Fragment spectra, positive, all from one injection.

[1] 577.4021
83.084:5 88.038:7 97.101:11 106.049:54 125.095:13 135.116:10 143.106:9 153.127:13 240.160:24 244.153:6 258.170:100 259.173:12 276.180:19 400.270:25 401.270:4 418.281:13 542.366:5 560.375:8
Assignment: [M+NH4]+ of C29H53NO9: CC(C)CCCCC(CC(=O)NC(CO)C(=O)O)OC(=O)CC(CCC(C)C)OC(=O)CC(O)CCC(C)C. Eluted at 4.1 min.
Fragment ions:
83.084 C6H11+
88.038 C3H6NO2+
97.101 C7H13+
106.049 C3H8NO3+
125.095 C8H13O+
135.116 C10H15+
143.106 C8H15O2+
153.127 C10H17O+
240.160 C13H22NO3+
244.153 C12H22NO4+
258.170 C13H24NO4+
276.180 C13H26NO5+
400.270 C21H38NO6+
418.281 C21H40NO7+
542.366 C29H52NO8+
560.375 C29H54NO9+
Structure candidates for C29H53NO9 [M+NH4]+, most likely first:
100% CC(C)CCCCC(CC(=O)NC(CO)C(=O)O)OC(=O)CC(CCC(C)C)OC(=O)CC(O)CCC(C)C
0% not listed

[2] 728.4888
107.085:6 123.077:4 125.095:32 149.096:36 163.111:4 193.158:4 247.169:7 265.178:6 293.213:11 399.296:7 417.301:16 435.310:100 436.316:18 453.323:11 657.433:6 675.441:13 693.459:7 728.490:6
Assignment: C39H70NO11+; most likely C39H66O11 as [M+NH4]+. No structure assigned. Eluted at 4.2 min.
Fragment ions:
107.085 C8H11+
125.095 C8H13O+
149.096 C10H13O+
163.111 C11H15O+
193.158 C13H21O+
247.169 C16H23O2+
265.178 C16H25O3+
293.213 C18H29O3+
417.301 C26H41O4+
435.310 C26H43O5+
453.323 C26H45O6+
657.433 C39H61O8+
675.441 C39H63O9+
693.459 C39H65O10+
728.490 C39H70NO11+ (precursor)
Structure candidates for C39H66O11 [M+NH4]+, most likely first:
16% O-Demethylabierixin, CC(=CC(C)C(=O)O)CCC(O)CC1CC(O)C(C)C2(O1)OC(C)(C1CCC(C)(C3OC(C4OC(O)(CO)C(C)CC4C)CC3C)O1)CC2C
5% CC1CC(C)C(O)(CO)OC1C1CC(C)C(C2(C)CCC(C3(C)CC(C)C4(OC(CC5CCC(C)C(C(C)C(=O)O)O5)CC(O)C4C)O3)O2)O1 (in silico)
79% not listed

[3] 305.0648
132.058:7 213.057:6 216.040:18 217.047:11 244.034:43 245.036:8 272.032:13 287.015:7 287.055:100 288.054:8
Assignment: C15H13O7+; most likely C15H12O7 as [M+H]+. No structure assigned. Class: Benzopyrans. Eluted at 3.0 min.
Fragment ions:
217.047 C12H9O4+
287.055 C15H11O6+
Structure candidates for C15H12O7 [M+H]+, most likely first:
9% COc1cc2oc3c(c(=O)c2c(C(=O)O)c1O)COC(C)=C3
5% Penialidin D, COc1c(O)cc2c(=O)c3c(oc2c1C(=O)O)C=C(C)OC3
86% not listed

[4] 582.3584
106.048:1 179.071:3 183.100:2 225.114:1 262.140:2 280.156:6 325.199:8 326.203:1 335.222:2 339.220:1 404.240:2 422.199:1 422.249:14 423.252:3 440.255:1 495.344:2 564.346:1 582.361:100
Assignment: [M+Na]+ of C29H53NO9: CC(C)CCCCC(CC(=O)NC(CO)C(=O)O)OC(=O)CC(CCC(C)C)OC(=O)CC(O)CCC(C)C. Class: Carboxylic acids and derivatives. Eluted at 4.2 min.
Fragment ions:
179.071 C10H11O3+
225.114 C12H17O4+
262.140 C13H21NNaO3+
280.156 C15H22NO4+
339.220 C19H31O5+
404.240 C21H35NNaO5+
422.249 C21H37NNaO6+
564.346 C29H51NNaO8+
582.361 C29H53NNaO9+ (precursor)
Structure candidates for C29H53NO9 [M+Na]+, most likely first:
91% CC(C)CCCCC(CC(=O)NC(CO)C(=O)O)OC(=O)CC(CCC(C)C)OC(=O)CC(O)CCC(C)C
9% not listed

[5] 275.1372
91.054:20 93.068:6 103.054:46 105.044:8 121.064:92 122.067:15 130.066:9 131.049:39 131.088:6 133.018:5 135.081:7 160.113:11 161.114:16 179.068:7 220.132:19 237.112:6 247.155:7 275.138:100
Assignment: Ion formula C15H19N2O3+; adduct and structure open. Eluted at 2.5 min.
Fragment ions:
91.054 C7H7+
93.068 C7H9+
103.054 C8H7+
105.044 C6H5N2+
121.064 C8H9O+
130.066 C9H8N+
131.049 C9H7O+
135.081 C9H11O+
160.113 C11H14N+
220.132 C13H18NO2+
275.138 C15H19N2O3+ (precursor)

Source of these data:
Acquired on: Maxis II HD Bruker q-TOF
This injection: run type: standard; material: (E)-undec-2-enedioic acid
Data set: NIH NGC Natural Products 2406 Standards analyzed by untargeted LC-MS/MS in positive ionization mode - part 1
